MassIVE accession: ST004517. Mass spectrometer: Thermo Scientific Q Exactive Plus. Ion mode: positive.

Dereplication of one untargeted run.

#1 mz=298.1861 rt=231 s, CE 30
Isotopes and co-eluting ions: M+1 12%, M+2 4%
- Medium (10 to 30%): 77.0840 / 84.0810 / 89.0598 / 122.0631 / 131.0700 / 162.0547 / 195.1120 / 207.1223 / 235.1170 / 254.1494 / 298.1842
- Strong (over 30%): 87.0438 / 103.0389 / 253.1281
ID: Composition C12H28NO7+; not identified further.
Annotated peaks: 298.1842: C12H28NO7+ precursor; 253.1281: C10H21O7+ loss of C2H7N; 235.1170: C10H19O6+ loss of C2H9NO; 207.1223: C9H19O5+ loss of C3H9NO2; 131.0700: C6H11O3+; 103.0389: C4H7O3+; 89.0598: C4H9O2+; 87.0438: C4H7O2+

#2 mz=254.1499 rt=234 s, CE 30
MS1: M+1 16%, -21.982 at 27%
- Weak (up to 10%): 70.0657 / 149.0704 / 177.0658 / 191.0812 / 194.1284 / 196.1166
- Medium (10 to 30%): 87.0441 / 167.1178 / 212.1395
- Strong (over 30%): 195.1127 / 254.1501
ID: Composition C12H20N3O3+; not identified further.
Annotated peaks: 254.1501: C12H20N3O3+ precursor; 212.1395: C10H18N3O2+ loss of C2H2O; 195.1127: C10H15N2O2+ loss of C2H5NO; 194.1284: C10H16N3O+ loss of C2H4O2; 177.0658: C9H9N2O2+ loss of C3H11NO; 167.1178: C9H15N2O+ loss of C3H5NO2; 149.0704: C8H9N2O+; 87.0441: C4H7O2+; 70.0657: C4H8N+

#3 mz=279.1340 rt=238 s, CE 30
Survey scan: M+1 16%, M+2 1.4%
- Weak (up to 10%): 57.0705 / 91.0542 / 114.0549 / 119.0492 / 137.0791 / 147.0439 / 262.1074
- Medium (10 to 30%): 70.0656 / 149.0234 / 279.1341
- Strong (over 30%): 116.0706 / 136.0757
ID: Level 2: tyrosyl-proline | C14H18N2O4 | [M+H]+ | NC(Cc1ccc(O)cc1)C(=O)N1CCCC1C(=O)O.
Annotated peaks: 279.1341: C14H19N2O4+ precursor; 262.1074: C14H16NO4+ loss of NH3; 149.0234: C8H5O3+; 147.0439: C9H7O2+; 136.0757: C8H10NO+ tyrosine immonium; 119.0492: C8H7O+; 116.0706: C5H10NO2+; 114.0549: C5H8NO2+; 91.0542: C7H7+ benzyl/tropylium; 70.0656: C4H8N+ pyrrolinium (proline/pyrrolidine immonium)

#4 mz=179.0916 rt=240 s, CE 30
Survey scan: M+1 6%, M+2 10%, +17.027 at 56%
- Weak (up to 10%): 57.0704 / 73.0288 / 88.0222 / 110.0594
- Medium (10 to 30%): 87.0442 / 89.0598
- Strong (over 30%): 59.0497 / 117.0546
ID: C7H15O5+; most likely C7H14O5 as [M+H]+. No structure assigned.
Structure candidates for C7H14O5 [M+H]+, most likely first: 2-(2-hydroxyethoxy)ethyl 2-methoxyacetate, COCC(=O)OCCOCCO: 0.07; methyl 2-[2-(2-hydroxyethoxy)ethoxy]acetate, COC(=O)COCCOCCO: 0.06; none of these: 0.87
Annotated peaks: 117.0546: C5H9O3+ loss of C2H6O2; 89.0598: C4H9O2+ loss of C3H6O3; 87.0442: C4H7O2+ loss of C3H8O3; 73.0288: C3H5O2+; 59.0497: C3H7O+

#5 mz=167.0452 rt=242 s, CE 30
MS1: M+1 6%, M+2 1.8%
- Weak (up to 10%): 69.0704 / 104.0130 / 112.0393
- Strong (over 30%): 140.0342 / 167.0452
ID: C7H7N2O3+; most likely C7H6N2O3 as [M+H]+. No structure assigned. Class: Pyridines and derivatives.
Structure candidates for C7H6N2O3 [M+H]+, most likely first: 2-carbamoylpyridine-4-carboxylic acid, NC(=O)c1cc(C(=O)O)ccn1: 0.09; 6-carbamoylpyridine-2-carboxylic acid, NC(=O)c1cccc(C(=O)O)n1: 0.06; none of these: 0.85
Annotated peaks: 167.0452: C7H7N2O3+ precursor; 140.0342: C6H6NO3+ loss of HCN
